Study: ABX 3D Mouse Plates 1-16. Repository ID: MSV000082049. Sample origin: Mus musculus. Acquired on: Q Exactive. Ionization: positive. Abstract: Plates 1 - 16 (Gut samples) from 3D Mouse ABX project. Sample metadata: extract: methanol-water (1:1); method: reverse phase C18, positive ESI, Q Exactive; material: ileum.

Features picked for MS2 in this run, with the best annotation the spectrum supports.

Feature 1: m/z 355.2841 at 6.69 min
355.2847 / 66 C21H39O4+ (precursor)
263.2366 / 19 C18H31O+ (loss of C3H8O3)
245.2263 / 21 C18H29+ (loss of C3H10O4)
161.1327 / 12 C12H17+ (loss of C9H22O4)
155.1431 / 29 C10H19O+
147.1170 / 15 C11H15+
141.1274 / 20 C9H17O+
137.1326 / 16 C10H17+
135.1169 / 13 C10H15+
133.1012 / 18 C10H13+
123.1169 / 30 C9H15+
121.1012 / 21 C9H13+
119.0856 / 11 C9H11+
111.1168 / 19 C8H15+
109.1013 / 60 C8H13+
107.0856 / 17 C8H11+
97.1013 / 50 C7H13+
95.0856 / 100 C7H11+
93.0699 / 21 C7H9+
85.1013 / 25 C6H13+
83.0857 / 59 C6H11+
81.0701 / 99 C6H9+
71.0859 / 62 C5H11+
69.0702 / 55 C5H9+
67.0546 / 48 C5H7+
57.0704 / 49 C4H9+
57.0340 / 15 C3H5O+
55.0548 / 24 C4H7+
What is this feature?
Ion formula C21H39O4+; adduct and structure open.

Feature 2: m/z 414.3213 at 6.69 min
414.3217 / 100 C23H44NO5+ (precursor)
396.3116 / 4 C23H42NO4+ (loss of H2O)
372.3110 / 7 C21H42NO4+ (loss of C2H2O)
354.3004 / 4 C21H40NO3+ (loss of C2H4O2)
337.2729 / 4 C21H37O3+ (loss of C2H7NO2)
322.2746 / 6 C20H36NO2+ (loss of C3H8O3)
280.2634 / 14 C18H34NO+ (loss of C5H10O4)
263.2368 / 12 C18H31O+ (loss of C5H13NO4)
245.2265 / 9
161.1330 / 4 C12H17+
154.1226 / 4 C9H16NO+
147.1166 / 4 C11H15+
142.1591 / 9 C9H20N+
133.1011 / 5 C10H13+
123.1170 / 6 C9H15+
121.1013 / 5 C9H13+
119.0854 / 4 C9H11+
109.1012 / 12 C8H13+
107.0856 / 5 C8H11+
97.1013 / 7 C7H13+
95.0856 / 19 C7H11+
93.0699 / 4 C7H9+
83.0858 / 8 C6H11+
81.0701 / 16 C6H9+
69.0702 / 7 C5H9+
67.0545 / 9 C5H7+
60.0449 / 21 C2H6NO+
57.0705 / 4 C4H9+
What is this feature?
Ion formula C23H44NO5+; adduct and structure open.

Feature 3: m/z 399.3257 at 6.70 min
399.3271 / 100 C27H43O2+ (precursor)
289.2181 / 11
215.1798 / 42 C16H23+ (loss of C11H20O2)
201.1642 / 12 C15H21+ (loss of C12H22O2)
189.1645 / 24 C14H21+
187.1483 / 11 C14H19+
175.1485 / 27 C13H19+
163.1490 / 11 C12H19+
161.1329 / 42 C12H17+
159.1173 / 12 C12H15+
149.1331 / 28 C11H17+
147.1171 / 38 C11H15+
135.1168 / 44 C10H15+
133.1016 / 25 C10H13+
123.1170 / 10 C9H15+
121.1012 / 29 C9H13+
119.0859 / 19 C9H11+
109.1014 / 36 C8H13+
107.0857 / 33 C8H11+
105.0701 / 12 C8H9+
97.1015 / 13 C7H13+
95.0855 / 54 C7H11+
93.0700 / 29 C7H9+
85.0286 / 11 C4H5O2+
83.0857 / 22 C6H11+
81.0701 / 45 C6H9+
69.0702 / 8 C5H9+
67.0544 / 9 C5H7+
Which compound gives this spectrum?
Ion formula C27H43O2+; adduct and structure open. Class: Steroids and steroid derivatives.

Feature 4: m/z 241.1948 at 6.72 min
241.1953 / 100 C18H25+ (precursor)
213.1654 / 2
199.1481 / 21 C15H19+ (loss of C3H6)
187.1489 / 2 C14H19+ (loss of C4H6)
185.1328 / 28 C14H17+ (loss of C4H8)
173.1325 / 30 C13H17+ (loss of C5H8)
171.1172 / 25 C13H15+ (loss of C5H10)
161.1324 / 3 C12H17+ (loss of C6H8)
159.1169 / 6 C12H15+ (loss of C6H10)
157.1017 / 13 C12H13+ (loss of C6H12)
147.1169 / 5 C11H15+ (loss of C7H10)
145.1011 / 3 C11H13+ (loss of C7H12)
143.0857 / 13 C11H11+ (loss of C7H14)
131.0856 / 12 C10H11+ (loss of C8H14)
129.0701 / 15 C10H9+ (loss of C8H16)
117.0700 / 10 C9H9+ (loss of C9H16)
105.0696 / 2 C8H9+ (loss of C10H16)
97.1014 / 1 C7H13+ (loss of C11H12)
95.0855 / 2 C7H11+ (loss of C11H14)
93.0698 / 2 C7H9+ (loss of C11H16)
83.0858 / 2 C6H11+ (loss of C12H14)
81.0700 / 4 C6H9+ (loss of C12H16)
79.0545 / 1 C6H7+ (loss of C12H18)
71.0858 / 3 C5H11+ (loss of C13H14)
69.0702 / 6 C5H9+ (loss of C13H16)
67.0545 / 2 C5H7+ (loss of C13H18)
57.0703 / 3 C4H9+ (loss of C14H16)
55.0547 / 3 C4H7+ (loss of C14H18)
Best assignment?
Ion formula C18H25+; adduct and structure open.

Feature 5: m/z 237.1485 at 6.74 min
237.1486 / 100 C14H21O3+ (precursor)
231.0925 / 1
215.0594 / 3
213.9220 / 1
205.1218 / 1 C13H17O2+ (loss of CH4O)
187.1111 / 1 C13H15O+ (loss of CH6O2)
159.1173 / 1 C12H15+ (loss of C2H6O3)
145.1017 / 1 C11H13+ (loss of C3H8O3)
135.1169 / 1 C10H15+ (loss of C4H6O3)
123.0807 / 1 C8H11O+ (loss of C6H10O2)
121.1015 / 1 C9H13+ (loss of C5H8O3)
119.0855 / 1 C9H11+ (loss of C5H10O3)
109.1008 / 1 C8H13+ (loss of C6H8O3)
109.0649 / 1 C7H9O+ (loss of C7H12O2)
107.0852 / 1 C8H11+ (loss of C6H10O3)
107.0493 / 3 C7H7O+ (loss of C7H14O2)
105.0701 / 1 C8H9+ (loss of C6H12O3)
95.0855 / 4 C7H11+ (loss of C7H10O3)
95.0492 / 11 C6H7O+ (loss of C8H14O2)
93.0699 / 1 C7H9+ (loss of C7H12O3)
91.0541 / 1 C7H7+ (loss of C7H14O3)
83.0855 / 2 C6H11+ (loss of C8H10O3)
81.0698 / 6 C6H9+ (loss of C8H12O3)
81.0336 / 3 C5H5O+ (loss of C9H16O2)
69.0701 / 2 C5H9+ (loss of C9H12O3)
67.0545 / 4 C5H7+ (loss of C9H14O3)
56.9651 / 1
55.0548 / 1 C4H7+ (loss of C10H14O3)
What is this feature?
Ion formula C14H21O3+; adduct and structure open.

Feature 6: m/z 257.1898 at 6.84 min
257.1904 / 100 C18H25O+ (precursor)
239.1794 / 13 C18H23+ (loss of H2O)
215.1426 / 4 C15H19O+ (loss of C3H6)
201.1272 / 6 C14H17O+ (loss of C4H8)
197.1337 / 5 C15H17+ (loss of C3H8O)
189.1272 / 40 C13H17O+ (loss of C5H8)
187.1119 / 15 C13H15O+ (loss of C5H10)
177.1269 / 4 C12H17O+ (loss of C6H8)
171.1170 / 12 C13H15+ (loss of C5H10O)
161.1321 / 4 C12H17+ (loss of C6H8O)
159.1174 / 6 C12H15+ (loss of C6H10O)
159.0814 / 6 C11H11O+ (loss of C7H14)
157.1011 / 8 C12H13+ (loss of C6H12O)
145.1012 / 35 C11H13+ (loss of C7H12O)
143.0856 / 6 C11H11+ (loss of C7H14O)
140.0681 / 25
133.0646 / 5 C9H9O+ (loss of C9H16)
131.0858 / 46 C10H11+ (loss of C8H14O)
121.0646 / 4 C8H9O+ (loss of C10H16)
119.0491 / 12 C8H7O+ (loss of C10H18)
109.1012 / 5 C8H13+ (loss of C10H12O)
93.0703 / 3 C7H9+ (loss of C11H16O)
81.0702 / 6 C6H9+ (loss of C12H16O)
71.0859 / 4 C5H11+ (loss of C13H14O)
69.0703 / 23 C5H9+ (loss of C13H16O)
67.9892 / 3
What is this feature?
Ion formula C18H25O+; adduct and structure open.

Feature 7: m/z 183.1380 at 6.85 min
183.1382 / 100 C11H19O2+ (precursor)
155.9749 / 5
132.9589 / 4
127.0755 / 12 C7H11O2+ (loss of C4H8)
118.9676 / 8
113.9638 / 5
113.0598 / 31 C6H9O2+ (loss of C5H10)
99.0442 / 15 C5H7O2+ (loss of C6H12)
97.1012 / 5 C7H13+ (loss of C4H6O2)
97.0648 / 4 C6H9O+ (loss of C5H10O)
95.0856 / 14 C7H11+ (loss of C4H8O2)
95.0493 / 3 C6H7O+ (loss of C5H12O)
93.0699 / 4 C7H9+ (loss of C4H10O2)
86.0965 / 4
83.0856 / 3 C6H11+ (loss of C5H8O2)
83.0494 / 3 C5H7O+ (loss of C6H12O)
81.0701 / 19 C6H9+ (loss of C5H10O2)
81.0337 / 6 C5H5O+ (loss of C6H14O)
79.0545 / 3 C6H7+ (loss of C5H12O2)
71.0859 / 4 C5H11+ (loss of C6H8O2)
71.0495 / 4 C4H7O+ (loss of C7H12O)
71.0131 / 70 C3H3O2+ (loss of C8H16)
69.0702 / 11 C5H9+ (loss of C6H10O2)
68.9975 / 11 C3HO2+ (loss of C8H18)
67.0546 / 11 C5H7+ (loss of C6H12O2)
57.0704 / 16 C4H9+ (loss of C7H10O2)
55.0548 / 15 C4H7+ (loss of C7H12O2)
Annotation?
Likely formula C11H18O2 ([M+H]+, ion C11H19O2+).
Possible structures for C11H18O2 [M+H]+ (probability): 2-hexyl-2,3-dihydropyran-4-one, CCCCCCC1CC(=O)C=CO1, p=18%; 4-hexyl-3-hydroxycyclopent-2-en-1-one, CCCCCCC1CC(=O)C=C1O, p=4%; 3-methyl-2-pentyl-2,3-dihydropyran-4-one, CCCCCC1OC=CC(=O)C1C, p=4%; 2-methyl-2-pentyl-3H-pyran-4-one, CCCCCC1(C)CC(=O)C=CO1, p=4%; something else, p=70%

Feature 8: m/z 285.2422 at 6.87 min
285.2428 / 100 C17H33O3+ (precursor)
229.2167 / 12 C14H29O2+ (loss of C3H4O)
211.2059 / 9 C14H27O+ (loss of C3H6O2)
137.1326 / 5 C10H17+ (loss of C7H16O3)
123.1169 / 9 C9H15+ (loss of C8H18O3)
111.1170 / 7 C8H15+ (loss of C9H18O3)
109.1014 / 25 C8H13+ (loss of C9H20O3)
103.0754 / 10 C5H11O2+ (loss of C12H22O)
97.1014 / 12 C7H13+ (loss of C10H20O3)
95.0856 / 51 C7H11+ (loss of C10H22O3)
89.0599 / 9
85.1014 / 46 C6H13+
83.0857 / 13 C6H11+
81.0701 / 29 C6H9+
71.0859 / 80 C5H11+
69.0703 / 25 C5H9+
67.0547 / 16 C5H7+
57.0704 / 85 C4H9+
57.0341 / 35 C3H5O+
55.0548 / 8 C4H7+
Which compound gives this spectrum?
Ion formula C17H33O3+; adduct and structure open. Class: Glycerolipids.

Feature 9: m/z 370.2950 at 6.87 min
370.2962 / 100 C21H40NO4+ (precursor)
310.2752 / 46 C19H36NO2+ (loss of C2H4O2)
299.2012 / 6
296.2578 / 8 C18H34NO2+ (loss of C3H6O2)
279.2321 / 35 C18H31O2+ (loss of C3H9NO2)
228.1597 / 11 C12H22NO3+ (loss of C9H18O)
196.1333 / 26 C11H18NO2+ (loss of C10H22O2)
186.1493 / 55 C10H20NO2+ (loss of C11H20O2)
169.1225 / 31 C10H17O2+
161.0304 / 20
155.1431 / 6 C10H19O+
154.1230 / 55 C9H16NO+
147.1166 / 6 C11H15+
137.0958 / 9 C9H13O+
135.1169 / 8 C10H15+
128.1431 / 10 C8H18N+
127.1121 / 12 C8H15O+
123.1172 / 8 C9H15+
114.1271 / 6 C7H16N+
109.1014 / 40 C8H13+
97.1017 / 6 C7H13+
95.0858 / 30 C7H11+
83.0858 / 6 C6H11+
81.0702 / 26 C6H9+
71.0859 / 9 C5H11+
67.0546 / 21 C5H7+
60.0448 / 7 C2H6NO+
57.0704 / 25 C4H9+
Identity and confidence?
Ion formula C21H40NO4+; adduct and structure open.

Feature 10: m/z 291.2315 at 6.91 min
291.2318 / 94 C19H31O2+ (precursor)
259.2054 / 13 C18H27O+ (loss of CH4O)
241.1953 / 9 C18H25+ (loss of CH6O2)
175.1482 / 11 C13H19+ (loss of C6H12O2)
163.1483 / 19 C12H19+ (loss of C7H12O2)
161.1327 / 15 C12H17+ (loss of C7H14O2)
159.1170 / 9 C12H15+ (loss of C7H16O2)
149.1327 / 66 C11H17+ (loss of C8H14O2)
147.1171 / 17 C11H15+ (loss of C8H16O2)
145.1014 / 8 C11H13+ (loss of C8H18O2)
135.1169 / 100 C10H15+ (loss of C9H16O2)
133.1013 / 16 C10H13+ (loss of C9H18O2)
131.0857 / 7 C10H11+ (loss of C9H20O2)
121.1013 / 68 C9H13+ (loss of C10H18O2)
119.0857 / 15 C9H11+ (loss of C10H20O2)
109.1013 / 21 C8H13+ (loss of C11H18O2)
107.0857 / 69 C8H11+ (loss of C11H20O2)
105.0700 / 9 C8H9+ (loss of C11H22O2)
97.1011 / 7 C7H13+ (loss of C12H18O2)
95.0856 / 43 C7H11+ (loss of C12H20O2)
93.0700 / 83 C7H9+ (loss of C12H22O2)
91.0543 / 9 C7H7+
83.0857 / 11 C6H11+
81.0701 / 45 C6H9+
79.0545 / 44 C6H7+
69.0702 / 14 C5H9+
67.0546 / 27 C5H7+
55.0548 / 9 C4H7+
Annotation?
Ion formula C19H31O2+; adduct and structure open. Class: Fatty Acyls.

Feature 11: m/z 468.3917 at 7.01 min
313.3286 / 7
295.3190 / 14
283.1754 / 36 C12H27O7+ (loss of C12H27N)
177.1125 / 16
133.0861 / 58
89.0598 / 100
Identity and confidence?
Likely formula C24H50O7 ([M+NH4]+, ion C24H54NO7+). Class: Organooxygen compounds.
Possible structures for C24H50O7 [M+NH4]+ (probability): Hexaethylene glycol monododecyl ether, CCCCCCCCCCCCOCCOCCOCCOCCOCCOCCO, p=15%; CCCCCCCCCCC(C)OCCOCCOCCOCCOCCOCCO (in silico), p=5%; CCCCCCCC(CCCC)OCCOCCOCCOCCOCCOCCO, p=4%; something else, p=76%

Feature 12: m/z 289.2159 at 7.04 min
289.2162 / 100 C19H29O2+ (precursor)
257.1902 / 28 C18H25O+ (loss of CH4O)
239.1797 / 14 C18H23+ (loss of CH6O2)
197.1324 / 6
183.1168 / 6
173.1329 / 12 C13H17+ (loss of C6H12O2)
171.1169 / 10 C13H15+ (loss of C6H14O2)
171.0143 / 6
161.1328 / 19 C12H17+ (loss of C7H12O2)
159.1170 / 31 C12H15+ (loss of C7H14O2)
157.1008 / 10 C12H13+ (loss of C7H16O2)
147.1170 / 54 C11H15+ (loss of C8H14O2)
145.1013 / 39 C11H13+ (loss of C8H16O2)
133.1014 / 40 C10H13+ (loss of C9H16O2)
131.0856 / 12 C10H11+ (loss of C9H18O2)
119.0857 / 38 C9H11+ (loss of C10H18O2)
109.1013 / 6 C8H13+ (loss of C11H16O2)
107.0856 / 8 C8H11+ (loss of C11H18O2)
105.0700 / 38 C8H9+ (loss of C11H20O2)
95.0856 / 17 C7H11+ (loss of C12H18O2)
93.0702 / 10 C7H9+ (loss of C12H20O2)
91.0543 / 14 C7H7+ (loss of C12H22O2)
83.0857 / 14 C6H11+
81.0701 / 15 C6H9+
79.0545 / 6 C6H7+
69.0704 / 9 C5H9+
67.0547 / 9 C5H7+
55.0547 / 8 C4H7+
Identity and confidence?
Ion formula C19H29O2+; adduct and structure open.

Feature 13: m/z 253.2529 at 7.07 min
253.2532 / 27 C17H33O+ (precursor)
235.2432 / 13 C17H31+ (loss of H2O)
137.1325 / 11 C10H17+ (loss of C7H16O)
123.1167 / 24 C9H15+ (loss of C8H18O)
113.0964 / 10 C7H13O+ (loss of C10H20)
111.1172 / 7 C8H15+ (loss of C9H18O)
109.1012 / 40 C8H13+ (loss of C9H20O)
99.0805 / 89 C6H11O+ (loss of C11H22)
97.1015 / 27 C7H13+ (loss of C10H20O)
95.0857 / 57 C7H11+ (loss of C10H22O)
85.1014 / 7 C6H13+ (loss of C11H20O)
85.0648 / 6 C5H9O+ (loss of C12H24)
83.0858 / 33 C6H11+ (loss of C11H22O)
81.0701 / 54 C6H9+ (loss of C11H24O)
72.9373 / 6
71.0859 / 100 C5H11+ (loss of C12H22O)
71.0495 / 56 C4H7O+ (loss of C13H26)
69.0703 / 36 C5H9+ (loss of C12H24O)
67.0547 / 23 C5H7+ (loss of C12H26O)
57.0704 / 31 C4H9+ (loss of C13H24O)
57.0342 / 5 C3H5O+ (loss of C14H28)
55.0548 / 10 C4H7+ (loss of C13H26O)
Best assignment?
Ion formula C17H33O+; adduct and structure open.

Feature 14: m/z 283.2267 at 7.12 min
251.2004 / 44 C16H27O2+ (loss of CH4O)
233.1899 / 16 C16H25O+ (loss of CH6O2)
223.2062 / 11 C15H27O+ (loss of C2H4O2)
215.1799 / 8 C16H23+ (loss of CH8O3)
155.1067 / 63 C9H15O2+ (loss of C8H16O)
153.1277 / 8 C10H17O+ (loss of C7H14O2)
141.1275 / 20 C9H17O+ (loss of C8H14O2)
139.1120 / 9 C9H15O+ (loss of C8H16O2)
135.1169 / 16 C10H15+ (loss of C7H16O3)
125.0962 / 30 C8H13O+ (loss of C9H18O2)
123.1171 / 8 C9H15+ (loss of C8H16O3)
123.0805 / 14 C8H11O+ (loss of C9H20O2)
121.1013 / 40 C9H13+ (loss of C8H18O3)
119.0857 / 8 C9H11+ (loss of C8H20O3)
113.0962 / 100 C7H13O+ (loss of C10H18O2)
109.1012 / 18 C8H13+ (loss of C9H18O3)
107.0856 / 13 C8H11+ (loss of C9H20O3)
99.0807 / 12 C6H11O+ (loss of C11H20O2)
97.1013 / 13 C7H13+ (loss of C10H18O3)
95.0857 / 32 C7H11+ (loss of C10H20O3)
93.0699 / 13 C7H9+ (loss of C10H22O3)
85.1014 / 87 C6H13+ (loss of C11H18O3)
81.0702 / 28 C6H9+
79.0545 / 8 C6H7+
71.0859 / 9 C5H11+
69.0703 / 9 C5H9+
67.0546 / 19 C5H7+
57.0704 / 18 C4H9+
Best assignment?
Ion formula C17H31O3+; adduct and structure open.

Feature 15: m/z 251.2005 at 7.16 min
251.2007 / 86 C16H27O2+ (precursor)
233.1904 / 28 C16H25O+ (loss of H2O)
215.1798 / 14 C16H23+ (loss of 2 H2O)
191.1795 / 16 C14H23+ (loss of C2H4O2)
149.1327 / 14 C11H17+ (loss of C5H10O2)
149.0965 / 13 C10H13O+ (loss of C6H14O)
135.1169 / 34 C10H15+ (loss of C6H12O2)
133.1012 / 13 C10H13+ (loss of C6H14O2)
131.0855 / 14 C10H11+ (loss of C6H16O2)
125.0962 / 100 C8H13O+ (loss of C8H14O)
123.1169 / 25 C9H15+ (loss of C7H12O2)
121.1013 / 48 C9H13+ (loss of C7H14O2)
113.0962 / 47 C7H13O+ (loss of C9H14O)
109.1014 / 57 C8H13+ (loss of C8H14O2)
107.0856 / 46 C8H11+ (loss of C8H16O2)
97.1014 / 30 C7H13+ (loss of C9H14O2)
95.0856 / 68 C7H11+ (loss of C9H16O2)
93.0700 / 46 C7H9+ (loss of C9H18O2)
85.1013 / 38 C6H13+ (loss of C10H14O2)
85.0649 / 16 C5H9O+ (loss of C11H18O)
83.0858 / 12 C6H11+ (loss of C10H16O2)
81.0701 / 71 C6H9+ (loss of C10H18O2)
79.0546 / 23 C6H7+ (loss of C10H20O2)
69.0702 / 22 C5H9+ (loss of C11H18O2)
67.0546 / 58 C5H7+ (loss of C11H20O2)
57.0704 / 23 C4H9+ (loss of C12H18O2)
55.0548 / 32 C4H7+ (loss of C12H20O2)
55.0184 / 40 C3H3O+ (loss of C13H24O)
Which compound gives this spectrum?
Ion formula C16H27O2+; adduct and structure open. May be an in-source fragment of 14.

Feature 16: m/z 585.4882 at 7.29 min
585.4875 / 100 C38H65O4+ (precursor)
553.4615 / 15 C37H61O3+ (loss of CH4O)
521.4352 / 17 C36H57O2+ (loss of C2H8O2)
335.1671 / 15
215.1792 / 12 C16H23+
201.1634 / 11 C15H21+
175.1479 / 30 C13H19+
173.1327 / 12 C13H17+
161.1331 / 34 C12H17+
159.1174 / 10 C12H15+
157.1023 / 11 C12H13+
145.1014 / 31 C11H13+
133.1012 / 14 C10H13+
131.0861 / 16 C10H11+
123.1171 / 28 C9H15+
121.1010 / 17 C9H13+
119.0855 / 49 C9H11+
109.1016 / 36 C8H13+
107.0855 / 15 C8H11+
105.0702 / 37 C8H9+
97.1013 / 12 C7H13+
95.0857 / 82 C7H11+
93.0701 / 34 C7H9+
83.0857 / 31 C6H11+
81.0702 / 80 C6H9+
79.0545 / 10 C6H7+
69.0702 / 31 C5H9+
67.0547 / 46 C5H7+
What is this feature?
Ion formula C38H65O4+; adduct and structure open.

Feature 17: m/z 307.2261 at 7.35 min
307.2266 / 85 C19H31O3+ (precursor)
275.2005 / 100 C18H27O2+ (loss of CH4O)
257.1899 / 26
177.1274 / 31 C12H17O+ (loss of C7H14O2)
163.1118 / 30 C11H15O+ (loss of C8H16O2)
151.1119 / 37 C10H15O+ (loss of C9H16O2)
149.0962 / 41 C10H13O+ (loss of C9H18O2)
137.0962 / 69 C9H13O+ (loss of C10H18O2)
133.1012 / 56 C10H13+ (loss of C9H18O3)
131.0856 / 31 C10H11+ (loss of C9H20O3)
125.0962 / 91 C8H13O+ (loss of C11H18O2)
123.0805 / 76 C8H11O+ (loss of C11H20O2)
121.1013 / 32 C9H13+ (loss of C10H18O3)
119.0856 / 35 C9H11+ (loss of C10H20O3)
107.0856 / 37 C8H11+
105.0699 / 30 C8H9+
97.1012 / 34 C7H13+
95.0855 / 64 C7H11+
95.0492 / 45 C6H7O+
93.0700 / 42 C7H9+
91.0543 / 28 C7H7+
83.0857 / 29 C6H11+
81.0701 / 53 C6H9+
81.0337 / 29 C5H5O+
79.0545 / 32 C6H7+
67.0546 / 44 C5H7+
55.0548 / 45 C4H7+
55.0184 / 39 C3H3O+
Annotation?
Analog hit: FA 18:3;O2 | [M+H-H2O]+ | delta +14.0157 | +CH2. Ion formula C19H31O3+. Probably one more CH2 (methylated form or homolog); the site is not known. The link is tentative.

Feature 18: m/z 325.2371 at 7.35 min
325.2375 / 15 C19H33O4+ (precursor)
293.2110 / 100 C18H29O3+ (loss of CH4O)
275.2007 / 37 C18H27O2+ (loss of CH6O2)
265.2163 / 12 C17H29O2+ (loss of C2H4O2)
257.1899 / 13 C18H25O+ (loss of CH8O3)
247.2061 / 14 C17H27O+ (loss of C2H6O3)
181.1227 / 9 C11H17O2+ (loss of C8H16O2)
167.1070 / 8 C10H15O2+ (loss of C9H18O2)
163.1119 / 8 C11H15O+ (loss of C8H18O3)
151.1119 / 16 C10H15O+ (loss of C9H18O3)
137.0962 / 8 C9H13O+ (loss of C10H20O3)
135.1171 / 11 C10H15+ (loss of C9H18O4)
133.1014 / 15 C10H13+ (loss of C9H20O4)
125.0962 / 26 C8H13O+
121.1014 / 9 C9H13+
119.0857 / 9 C9H11+
109.1014 / 15 C8H13+
107.0856 / 16 C8H11+
105.0699 / 9 C8H9+
97.1013 / 10 C7H13+
95.0856 / 19 C7H11+
93.0700 / 14 C7H9+
83.0857 / 9 C6H11+
81.0701 / 19 C6H9+
69.0703 / 11 C5H9+
67.0546 / 14 C5H7+
55.0548 / 13 C4H7+
55.0184 / 9 C3H3O+
What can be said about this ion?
Likely formula C19H32O4 ([M+H]+, ion C19H33O4+).

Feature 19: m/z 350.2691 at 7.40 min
350.2704 / 68 C21H36NO3+ (precursor)
318.2437 / 8 C20H32NO2+ (loss of CH4O)
309.2630 / 8
308.2582 / 100 C19H34NO2+ (loss of C2H2O)
291.2314 / 21 C19H31O2+ (loss of C2H5NO)
276.2323 / 11 C18H30NO+ (loss of C3H6O2)
259.2058 / 14 C18H27O+ (loss of C3H9NO2)
163.1119 / 8 C11H15O+ (loss of C10H21NO2)
161.1321 / 9 C12H17+ (loss of C9H19NO3)
149.1330 / 10 C11H17+
147.1171 / 8 C11H15+
135.1167 / 12 C10H15+
133.1014 / 10 C10H13+
121.1015 / 14 C9H13+
119.0857 / 8 C9H11+
109.1014 / 11 C8H13+
107.0857 / 18 C8H11+
105.0702 / 8 C8H9+
95.0857 / 17 C7H11+
93.0701 / 17 C7H9+
91.0544 / 6 C7H7+
83.0857 / 8 C6H11+
81.0701 / 21 C6H9+
79.0544 / 8 C6H7+
69.0704 / 8 C5H9+
67.0547 / 13 C5H7+
60.0449 / 6 C2H6NO+
55.0548 / 6 C4H7+
What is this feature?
Ion formula C21H36NO3+; adduct and structure open.

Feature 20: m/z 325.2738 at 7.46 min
325.2736 / 100 C20H37O3+ (precursor)
293.2112 / 13
251.2367 / 5 C17H31O+ (loss of C3H6O2)
233.2276 / 9 C17H29+ (loss of C3H8O3)
149.1327 / 12 C11H17+ (loss of C9H20O3)
135.1173 / 28 C10H15+ (loss of C10H22O3)
125.0970 / 9 C8H13O+
123.1171 / 11 C9H15+
121.1013 / 42 C9H13+
111.1170 / 15 C8H15+
111.0808 / 6 C7H11O+
109.1015 / 20 C8H13+
107.0855 / 22 C8H11+
97.1013 / 52 C7H13+
97.0650 / 11 C6H9O+
95.0856 / 51 C7H11+
93.0699 / 32 C7H9+
85.1015 / 5 C6H13+
83.0858 / 63 C6H11+
81.0701 / 61 C6H9+
79.0546 / 14 C6H7+
71.0860 / 17 C5H11+
69.0703 / 84 C5H9+
67.0546 / 32 C5H7+
62.0605 / 28
57.0705 / 29 C4H9+
57.0340 / 35 C3H5O+
55.0548 / 32 C4H7+
Which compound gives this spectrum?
Likely formula C20H38O4 ([M+H-H2O]+, ion C20H37O3+). Class: Glycerolipids.

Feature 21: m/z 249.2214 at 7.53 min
249.2215 / 100 C17H29O+ (precursor)
231.2109 / 11 C17H27+ (loss of H2O)
179.1436 / 8 C12H19O+ (loss of C5H10)
165.1276 / 13 C11H17O+ (loss of C6H12)
161.1329 / 7 C12H17+ (loss of C5H12O)
151.1120 / 45 C10H15O+ (loss of C7H14)
135.1172 / 9 C10H15+ (loss of C7H14O)
133.1012 / 17 C10H13+ (loss of C7H16O)
123.1168 / 10 C9H15+ (loss of C8H14O)
121.1014 / 12 C9H13+ (loss of C8H16O)
119.0857 / 8 C9H11+ (loss of C8H18O)
109.1014 / 18 C8H13+ (loss of C9H16O)
109.0649 / 12 C7H9O+ (loss of C10H20)
107.0857 / 17 C8H11+ (loss of C9H18O)
105.0700 / 12 C8H9+ (loss of C9H20O)
97.1013 / 12 C7H13+ (loss of C10H16O)
95.0857 / 20 C7H11+ (loss of C10H18O)
95.0493 / 31 C6H7O+ (loss of C11H22)
93.0700 / 22 C7H9+ (loss of C10H20O)
83.0856 / 8 C6H11+ (loss of C11H18O)
83.0495 / 14 C5H7O+ (loss of C12H22)
81.0701 / 36 C6H9+ (loss of C11H20O)
81.0337 / 38 C5H5O+ (loss of C12H24)
79.0544 / 16 C6H7+ (loss of C11H22O)
71.0859 / 8 C5H11+ (loss of C12H18O)
69.0703 / 34 C5H9+ (loss of C12H20O)
67.0546 / 36 C5H7+ (loss of C12H22O)
55.0548 / 16 C4H7+ (loss of C13H22O)
Best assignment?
Ion formula C17H29O+; adduct and structure open.

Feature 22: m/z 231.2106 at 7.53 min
231.2110 / 100 C17H27+ (precursor)
189.1641 / 7 C14H21+ (loss of C3H6)
175.1484 / 15 C13H19+ (loss of C4H8)
163.1481 / 4 C12H19+ (loss of C5H8)
161.1327 / 31 C12H17+ (loss of C5H10)
149.1327 / 21 C11H17+ (loss of C6H10)
147.1169 / 26 C11H15+ (loss of C6H12)
137.1330 / 4 C10H17+ (loss of C7H10)
135.1169 / 18 C10H15+ (loss of C7H12)
133.1014 / 30 C10H13+ (loss of C7H14)
131.0855 / 3 C10H11+ (loss of C7H16)
123.1167 / 4 C9H15+ (loss of C8H12)
121.1013 / 15 C9H13+ (loss of C8H14)
119.0858 / 19 C9H11+ (loss of C8H16)
109.1013 / 9 C8H13+ (loss of C9H14)
107.0854 / 12 C8H11+ (loss of C9H16)
105.0700 / 18 C8H9+ (loss of C9H18)
97.1012 / 2 C7H13+ (loss of C10H14)
95.0857 / 18 C7H11+ (loss of C10H16)
93.0701 / 25 C7H9+ (loss of C10H18)
91.0544 / 17 C7H7+ (loss of C10H20)
83.0856 / 5 C6H11+ (loss of C11H16)
81.0702 / 17 C6H9+ (loss of C11H18)
79.0545 / 13 C6H7+ (loss of C11H20)
69.0703 / 6 C5H9+ (loss of C12H18)
67.0546 / 12 C5H7+ (loss of C12H20)
57.0703 / 4 C4H9+ (loss of C13H18)
55.0547 / 4 C4H7+ (loss of C13H20)
What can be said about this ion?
Ion formula C17H27+; adduct and structure open.
